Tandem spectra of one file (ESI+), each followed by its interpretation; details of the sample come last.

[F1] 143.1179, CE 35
55.0545 , 3 C4H7+ loss of C3H8N2O | 56.0499 , 6 C3H6N+ loss of C4H9NO | 70.0653 , 4 C4H8N+ loss of C3H7NO | 72.0812 , 7 C4H10N+ loss of C3H5NO | 84.0809 , 2 C5H10N+ loss of C2H5NO | 96.0813 , 1 C6H10N+ loss of CH5NO | 98.0970 , 20 C6H12N+ loss of CH3NO | 99.0919 , 4 C5H11N2+ loss of C2H4O | 107.0233 , 1 | 125.1076 , 5 C7H13N2+ loss of H2O | 126.0920 , 3 C7H12NO+ loss of NH3 | 133.1376 , 1 | 143.1185 , 100 C7H15N2O+ (precursor)
Interpretation: C7H15N2O+; most likely C7H14N2O as [M+H]+. No structure assigned. Retention 5.2 min.

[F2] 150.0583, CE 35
56.0499 , 100 C3H6N+ loss of C2H6O2S | 61.0111 , 96 C2H5S+ loss of C3H7NO2 | 63.9335 , 3 | 70.0628 , 3 | 74.0239 , 10 C2H4NO2+ loss of C3H8S | 74.0604 , 7 C3H8NO+ loss of C2H4OS | 84.0448 , 4 C4H6NO+ loss of CH6OS | 87.0267 , 10 C4H7S+ loss of CH5NO2 | 95.9956 , 3 | 102.0556 , 16 C4H8NO2+ loss of CH4S | 104.0534 , 51 C4H10NS+ loss of CH2O2 | 125.9639 , 3 | 133.0325 , 37 C5H9O2S+ loss of NH3 | 139.0837 , 3 | 150.0590 , 6 C5H12NO2S+ (precursor)
Interpretation: [M+H]+ of Methionine (C5H11NO2S); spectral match. CSCCC(N)C(=O)O. Retention 5.3 min.

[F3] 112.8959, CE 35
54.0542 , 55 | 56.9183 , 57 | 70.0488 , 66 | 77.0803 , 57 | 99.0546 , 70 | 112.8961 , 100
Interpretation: No annotation. Retention 5.3 min.

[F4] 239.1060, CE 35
57.0781 , 2 | 58.0673 , 2 | 70.0656 , 11 C4H8N+ | 84.0811 , 7 C5H10N+ | 88.0762 , 11 C4H10NO+ | 97.0765 , 4 C5H9N2+ | 99.0919 , 5 C5H11N2+ | 100.0758 , 2 C5H10NO+ | 112.0999 , 7 | 128.0949 , 5 | 131.1185 , 26 C6H15N2O+ (*N1CCN(CCO)CC1) | 152.0382 , 8 C4H10NO3S+ loss of C4H9NO | 169.0944 , 2 | 187.9725 , 2 | 192.0573 , 3 | 239.1070 , 100 C8H19N2O4S+ (precursor)
Interpretation: [M+H]+, C8H18N2O4S, C1CN(CCS(=O)(=O)O)CCN1CCO, 4-(2-Hydroxyethyl)-1-piperazineethanesulfonic acid [level 2]. Retention 5.5 min.

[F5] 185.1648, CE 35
57.0701 , 6 C4H9+ | 58.0655 , 49 C3H8N+ | 67.0546 , 6 C5H7+ | 81.0704 , 36 C6H9+ | 83.0495 , 10 C5H7O+ | 84.0813 , 26 C5H10N+ | 85.0652 , 4 C5H9O+ | 94.0656 , 10 C6H8N+ loss of C4H13NO | 95.0495 , 4 C6H7O+ loss of C4H14N2 | 95.0859 , 5 C7H11+ loss of C3H10N2O | 102.9685 , 3 | 111.0577 , 2 | 112.0763 , 79 C6H10NO+ loss of C4H11N | 123.1175 , 70 C9H15+ loss of CH6N2O | 164.0947 , 3 | 168.1390 , 12 C10H18NO+ loss of NH3 | 168.9762 , 2 | 185.1657 , 100 C10H21N2O+ (precursor)
Interpretation: The ion is C10H21N2O+. Retention 5.5 min.

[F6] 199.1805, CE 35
51.9021 , 12 | 55.0546 , 19 C4H7+ | 56.9648 , 11 | 58.0656 , 63 C3H8N+ | 72.0446 , 14 C3H6NO+ | 74.0969 , 73 C4H12N+ | 77.0647 , 11 | 81.0702 , 12 C6H9+ | 84.0812 , 100 C5H10N+ | 85.0764 , 39 C4H9N2+ | 98.9756 , 40 | 100.0759 , 21 C5H10NO+ loss of C6H13N | 116.9716 , 11 | 116.9863 , 16 | 123.1172 , 42 C9H15+ loss of C2H8N2O | 126.0923 , 54 C7H12NO+ loss of C4H11N | 182.1545 , 22 C11H20NO+ loss of NH3 | 199.1814 , 86 C11H23N2O+ (precursor)
Interpretation: C11H23N2O+; most likely C11H22N2O as [M+H]+. No structure assigned. Retention 5.5 min.
Ranked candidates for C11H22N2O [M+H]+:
0.51 N-(2,2,6,6-tetramethylpiperidin-4-yl)acetamide, CC(=O)NC1CC(C)(C)NC(C)(C)C1
0.49 something else

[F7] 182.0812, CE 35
77.0387 , 4 | 91.0548 , 90 C7H7+ loss of C2H5NO3 | 95.0497 , 40 C6H7O+ loss of C3H5NO2 | 98.9757 , 12 | 99.9791 , 4 | 107.0496 , 7 C7H7O+ loss of C2H5NO2 | 116.9863 , 8 | 117.9900 , 4 | 119.0498 , 51 C8H7O+ loss of CH5NO2 | 123.0448 , 47 C7H7O2+ loss of C2H5NO | 136.0764 , 100 C8H10NO+ loss of CH2O2 | 147.0450 , 16 C9H7O2+ loss of H2O + NH3 | 165.0553 , 35 C9H9O3+ loss of NH3
Interpretation: [M+H]+, C9H11NO3, NC(Cc1ccc(O)cc1)C(=O)O, Tyrosine [level 2]. Retention 5.5 min.

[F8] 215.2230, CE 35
70.0656 , 100 C4H8N+ | 72.0811 , 5 C4H10N+ | 84.0812 , 99 C5H10N+ | 94.9086 , 3 | 98.0967 , 10 C6H12N+ | 98.1187 , 3 | 111.9970 , 4 | 112.1125 , 15 C7H14N+ | 114.8936 , 4 | 115.9588 , 4 | 127.1233 , 14 C7H15N2+ loss of C4H12N2 | 129.1389 , 11 C7H17N2+ loss of C4H10N2 | 141.1392 , 5 C8H17N2+ loss of C3H10N2 | 215.2238 , 6 C11H27N4+ (precursor)
Interpretation: C11H27N4+; most likely C11H26N4 as [M+H]+. No structure assigned. Retention 5.6 min.
Ranked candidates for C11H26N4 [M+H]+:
0.23 C=NCCCNCCCCNCCCN
0.06 1,4,8,12-tetrazacyclopentadecane, C1CNCCCNCCNCCCNC1
0.04 1,4,7,11-tetrazacyclopentadecane, C1CCNCCNCCNCCCNC1
0.67 something else

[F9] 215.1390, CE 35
58.0654 , 4 | 70.0655 , 30 C4H8N+ | 72.0811 , 6 C4H10N+ | 84.0813 , 100 C5H10N+ | 98.0970 , 7 C6H12N+ | 112.1125 , 14 C7H14N+ | 114.8934 , 4 | 127.1236 , 10 C7H15N2+ loss of C3H4O3 | 129.1391 , 10 C7H17N2+ loss of C3H2O3 | 141.1392 , 5 C8H17N2+ loss of C2H2O3 | 215.1393 , 3 C10H19N2O3+ (precursor)
Interpretation: C10H19N2O3+; most likely C10H18N2O3 as [M+H]+. No structure assigned. Retention 5.6 min.

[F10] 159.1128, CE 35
55.0545 , 19 C4H7+ | 72.0812 , 100 C4H10N+ loss of C3H5NO2 | 73.0650 , 16 C4H9O+ loss of C3H6N2O | 99.8989 , 6 | 100.0397 , 13 C4H6NO2+ loss of C3H9N | 142.0868 , 40 C7H12NO2+ loss of NH3
Interpretation: C7H15N2O2+; most likely C7H14N2O2 as [M+H]+. No structure assigned. Retention 5.7 min.

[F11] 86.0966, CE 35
52.0543 , 2 | 69.0702 , 8 C5H9+ loss of NH3 | 72.9027 , 2 | 75.8885 , 2 | 80.9307 , 2 | 86.0970 , 100 C5H12N+ (precursor)
Interpretation: The ion is C5H12N+. Retention 5.7 min.

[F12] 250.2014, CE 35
53.9074 , 6 | 57.0339 , 100 C3H5O+ | 59.0496 , 36 C3H7O+ | 99.0809 , 13 C6H11O+ | 115.0757 , 11 C6H11O2+ | 157.1230 , 13 C9H17O2+ loss of C3H11NO2 | 176.8754 , 9
Interpretation: Best ion formula, uncertain: C12H28NO4+. Retention 5.7 min.

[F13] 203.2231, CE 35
58.0656 , 18 C3H8N+ | 72.0811 , 7 C4H10N+ | 84.0813 , 53 C5H10N+ | 112.1127 , 100 | 129.1393 , 57 C7H17N2+ (*CCCCNCCCN) | 203.2241 , 8 C10H27N4+ (precursor)
Interpretation: [M+H]+, C10H26N4, NCCCNCCCCNCCCN, Spermine [level 2]. Retention 5.7 min.

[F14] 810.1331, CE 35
88.0219 , 5 | 99.0558 , 6 | 103.0218 , 5 | 123.9793 , 3 | 132.0482 , 4 | 136.0625 , 22 C5H6N5+ protonated adenine | 142.0866 , 4 | 159.0593 , 19 C6H11N2OS+ | 175.0540 , 4 | 184.0975 , 7 | 201.0701 , 17 | 261.1283 , 4 | 303.1387 , 100 | 428.0385 , 19 | 531.6722 , 3 | 552.0160 , 3
Interpretation: [M+H]+, C23H38N7O17P3S, CC(=O)SCCNC(=O)CCNC(=O)C(O)C(C)(C)COP(=O)(O)OP(=O)(O)OCC1OC(n2cnc3c(N)ncnc32)C(O)C1OP(=O)(O)O, Acetyl-CoA [level 2]. Retention 6.0 min.

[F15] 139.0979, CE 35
66.0343 , 10 C4H4N+ loss of C2H7N3 | 69.0338 , 28 | 81.0452 , 100 C4H5N2+ loss of C2H6N2 | 121.0402 , 13 | 122.0717 , 24 C6H8N3+ loss of NH3 | 133.1226 , 11 | 139.0983 , 30 C6H11N4+ (precursor)
Interpretation: The ion is C6H11N4+. Retention 6.0 min.

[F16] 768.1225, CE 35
88.0219 , 12 C3H6NS+ | 97.1042 , 5 | 132.0482 , 9 C5H10NOS+ | 135.8581 , 5 | 136.0623 , 22 C5H6N5+ | 142.0867 , 8 | 159.0593 , 10 C6H11N2OS+ | 261.1277 , 100 | 303.3538 , 6 | 347.1465 , 7 | 428.0390 , 22
Interpretation: Tentative: Coenzyme a (C21H36N7O16P3S, [M+H]+), CC(C)(COP(=O)(O)OP(=O)(O)OCC1OC(n2cnc3c(N)ncnc32)C(O)C1OP(=O)(O)O)C(O)C(=O)NCCC(=O)NCCS, or a close isomer. Retention 6.0 min.

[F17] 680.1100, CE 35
96.0448 , 4 | 97.0288 , 4 C5H5O2+ | 98.0602 , 5 C5H8NO+ | 126.0556 , 12 C6H8NO2+ | 138.0556 , 100 C7H8NO2+ | 144.0660 , 16 C6H10NO3+ | 168.0663 , 24 C8H10NO3+ | 186.0768 , 35 C8H12NO4+ | 276.1088 , 71
Interpretation: C20H32N3O19P2+; most likely C20H31N3O19P2 as [M+H]+. No structure assigned. Retention 6.1 min.
Ranked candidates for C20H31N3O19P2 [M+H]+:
0.46 UDP-N-acetylmuramic acid, CC(=O)NC1C(OP(=O)(O)OP(=O)(O)OCC2OC(n3ccc(=O)[nH]c3=O)C(O)C2O)OC(CO)C(O)C1OC(C)C(=O)O
0.07 CC(=O)NC1C(OP(=O)(O)OP(=O)(O)OCC2OC(n3ccc(=O)[nH]c3=O)C(O)C2O)OC(CO)C(O)C1OC(=O)CCO
0.47 something else

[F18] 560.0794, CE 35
97.0289 , 7 C5H5O2+ | 136.0626 , 100 C5H6N5+ | 348.0718 , 36 | 428.0386 , 9 C10H16N5O10P2+
Interpretation: Adenosine 5'-diphosphoribose, Nc1ncnc2c1ncn2C1OC(COP(=O)(O)OP(=O)(O)OCC(O)C(O)C(O)C=O)C(O)C1O or a close isomer (C15H23N5O14P2, [M+H]+). Retention 6.1 min.
Ranked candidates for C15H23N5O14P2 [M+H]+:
0.13 Adenosine 5'-diphosphoribose, Nc1ncnc2c1ncn2C1OC(COP(=O)(O)OP(=O)(O)OCC2OC(O)C(O)C2O)C(O)C1O
0.87 something else

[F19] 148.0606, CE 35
84.0449 , 100 C4H6NO+ loss of CH2O2 + H2O | 102.0556 , 16 C4H8NO2+ loss of CH2O2 | 130.0506 , 13 C5H8NO3+ loss of H2O
Interpretation: C5H9NO4, seen as [M+H]+; assigned to glutamic acid, NC(CCC(=O)O)C(=O)O. Likely class: Carboxylic acids and derivatives. Retention 6.1 min.
Ranked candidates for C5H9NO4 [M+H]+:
0.94 glutamic acid, NC(CCC(=O)O)C(=O)O
0.06 something else

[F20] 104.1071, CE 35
58.0655 , 18 C3H8N+ dimethyliminium | 59.0732 , 3 | 60.0812 , 57 C3H10N+ protonated trimethylamine | 80.8895 , 2 | 92.0647 , 2 | 104.1075 , 100 C5H14NO+ (precursor)
Interpretation: C5H14NO, seen as [M]+; assigned to Choline, C[N+](C)(C)CCO. Retention 6.1 min.
Ranked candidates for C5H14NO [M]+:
0.93 Choline, C[N+](C)(C)CCO
0.07 something else

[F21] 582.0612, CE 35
97.0286 , 23 C5H5O2+ | 120.9668 , 10 | 131.9270 , 8 | 136.0623 , 13 C5H6N5+ | 158.0443 , 30 C5H5N5Na+ | 194.1745 , 9 | 198.9778 , 8 C5H5NaO5P+ | 200.9333 , 61 | 212.8434 , 16 | 216.9885 , 20 C5H7NaO6P+ | 234.9987 , 19 | 250.0944 , 69 | 268.1855 , 8 | 296.9545 , 25 | 314.9648 , 19 | 370.0538 , 100 | 450.0208 , 18 C10H15N5NaO10P2+ | 582.0626 , 23 C15H23N5NaO14P2+ (precursor)
Interpretation: Adenosine 5'-diphosphoribose, Nc1ncnc2c1ncn2C1OC(COP(=O)(O)OP(=O)(O)OCC2OC(O)C(O)C2O)C(O)C1O or a close isomer (C15H23N5O14P2, [M+Na]+). Retention 6.1 min.
Ranked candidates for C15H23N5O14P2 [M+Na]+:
0.42 Adenosine 5'-diphosphoribose, Nc1ncnc2c1ncn2C1OC(COP(=O)(O)OP(=O)(O)OCC2OC(O)C(O)C2O)C(O)C1O
0.58 something else

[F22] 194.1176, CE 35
56.0498 , 53 C3H6N+ | 57.0339 , 33 C3H5O+ | 58.0655 , 26 C3H8N+ | 59.0495 , 5 C3H7O+ | 69.0338 , 4 | 74.0605 , 41 C3H8NO+ | 82.0654 , 10 C5H8N+ | 90.0554 , 28 C3H8NO2+ | 102.0555 , 65 C4H8NO2+ loss of C7H8 | 104.0710 , 19 C4H10NO2+ loss of C7H6 | 107.0497 , 52 C7H7O+ loss of C4H9NO | 128.0710 , 12 C6H10NO2+ loss of C5H6 | 135.0446 , 100 C8H7O2+ loss of C3H9N | 138.8245 , 4 | 148.0975 , 63 | 149.0602 , 4 C9H9O2+ loss of C2H7N | 176.0922 , 5 | 194.1182 , 72 C11H16NO2+ (precursor)
Interpretation: The ion is C11H16NO2+. Retention 6.1 min.

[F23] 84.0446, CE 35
54.9730 , 4 | 56.0499 , 65 C3H6N+ loss of CO | 67.0392 , 4 | 68.0163 , 4 | 84.0449 , 100 C4H6NO+ (precursor)
Interpretation: The ion is C4H6NO+. Possibly formed in the source. Retention 6.1 min.

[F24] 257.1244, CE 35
83.0609 , 11 C4H7N2+ | 93.0452 , 8 C5H5N2+ | 110.0718 , 100 C5H8N3+ | 156.0773 , 5 C6H10N3O2+ | 239.1149 , 17 C10H15N4O3+ loss of H2O | 257.1257 , 4 C10H17N4O4+ (precursor)
Interpretation: C10H17N4O4+; most likely C10H16N4O4 as [M+H]+. No structure assigned. Retention 6.1 min.
Ranked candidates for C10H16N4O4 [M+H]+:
0.42 Histidylthreonine, CC(O)C(NC(=O)C(N)Cc1c[nH]cn1)C(=O)O
0.07 Thr-His, CC(O)C(N)C(=O)NC(Cc1cnc[nH]1)C(=O)O
0.51 something else

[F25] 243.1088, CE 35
83.0609 , 12 C4H7N2+ | 93.0452 , 7 C5H5N2+ | 110.0718 , 100 C5H8N3+ | 156.0774 , 5 C6H10N3O2+ loss of C3H5NO2 | 225.0988 , 13 C9H13N4O3+ loss of H2O | 243.1095 , 4 C9H15N4O4+ (precursor)
Interpretation: The ion is C9H15N4O4+. Likely class: Carboxylic acids and derivatives. Retention 6.2 min.

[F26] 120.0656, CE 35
56.0499 , 92 C3H6N+ loss of CH2O2 + H2O | 57.0337 , 5 C3H5O+ loss of CH5NO2 | 74.0605 , 100 C3H8NO+ loss of CH2O2 | 84.0449 , 4 | 102.0554 , 16 C4H8NO2+ loss of H2O | 120.0659 , 6 C4H10NO3+ (precursor)
Interpretation: C4H10NO3+; most likely C4H9NO3 as [M+H]+. No structure assigned. Retention 6.2 min.
Ranked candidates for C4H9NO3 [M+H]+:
0.16 threonine, CC(O)C(N)C(=O)O
0.84 something else

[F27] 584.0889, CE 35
97.0289 , 100 C5H5O2+ | 114.0918 , 7 | 209.1654 , 3 | 227.0672 , 4 C9H11N2O5+ | 274.9728 , 6 C5H9O9P2+ | 307.0337 , 5 C9H12N2O8P+ | 405.0111 , 28 C9H15N2O12P2+
Interpretation: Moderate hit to Uridine diphosphate glucose, O=c1nc(O)ccn1C1OC(COP(=O)(O)OP(=O)(O)OC2OC(CO)C(O)C(O)C2O)C(O)C1O; C15H24N2O17P2 as [M+NH4]+. The formula is firmer than the structure. Retention 6.2 min.

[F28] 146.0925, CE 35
56.0498 , 5 | 60.0560 , 25 | 69.0339 , 17 C4H5O+ loss of CH7N3O | 72.0811 , 6 | 83.0607 , 5 C4H7N2+ loss of CH5NO2 | 86.0606 , 80 C4H8NO+ loss of CH4N2O | 87.0445 , 100 C4H7O2+ (*CCCC(=O)O) | 104.0710 , 17 C4H10NO2+ loss of CH2N2 | 111.0558 , 9 C5H7N2O+ loss of H2O + NH3 | 128.0822 , 11 C5H10N3O+ loss of H2O | 146.0930 , 78 C5H12N3O2+ (precursor)
Interpretation: [M+H]+, C5H11N3O2, NC(N)=NCCCC(=O)O, 4-guanidinobutanoic acid [level 2]. Retention 6.2 min.

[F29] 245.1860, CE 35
69.0703 , 4 C5H9+ | 70.0656 , 100 C4H8N+ | 114.0919 , 19 C6H12NO+ | 132.1026 , 3 | 228.1604 , 10 C12H22NO3+ loss of NH3 | 245.1869 , 10 C12H25N2O3+ (precursor)
Interpretation: C12H25N2O3+; most likely C12H24N2O3 as [M+H]+. No structure assigned. Retention 6.2 min.

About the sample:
Organism: Vibrio cholerae
Acquired on: Thermo Fusion Orbitrap
Sample: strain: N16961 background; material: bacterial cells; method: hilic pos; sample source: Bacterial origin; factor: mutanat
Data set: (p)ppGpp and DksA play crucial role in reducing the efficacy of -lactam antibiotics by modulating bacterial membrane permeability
